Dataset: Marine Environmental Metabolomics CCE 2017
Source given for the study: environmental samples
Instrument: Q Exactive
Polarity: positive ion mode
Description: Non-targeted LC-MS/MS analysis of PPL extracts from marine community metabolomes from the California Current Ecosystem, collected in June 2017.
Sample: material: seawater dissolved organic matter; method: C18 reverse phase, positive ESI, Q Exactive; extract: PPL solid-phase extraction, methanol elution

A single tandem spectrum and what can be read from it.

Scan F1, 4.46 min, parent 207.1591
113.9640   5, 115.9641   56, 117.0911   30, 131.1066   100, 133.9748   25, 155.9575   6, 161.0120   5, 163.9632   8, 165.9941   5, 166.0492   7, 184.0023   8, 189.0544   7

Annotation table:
F1 (207.1591): Ion C10H23O4+, likely [M+H]+ of C10H22O4; structure open. Likely class: Organooxygen compounds.
Assigned peaks: 131.1066 C7H15O2+ (loss of C3H8O2) | 117.0911 C6H13O2+ (loss of C4H10O2)
Structure candidates for C10H22O4 [M+H]+, most likely first: COCC(C)OCC(C)OCC(C)O (18%) | 3-[3-(3-methoxypropoxy)propoxy]propan-1-ol, COCCCOCCCOCCCO (3%) | not listed (79%)
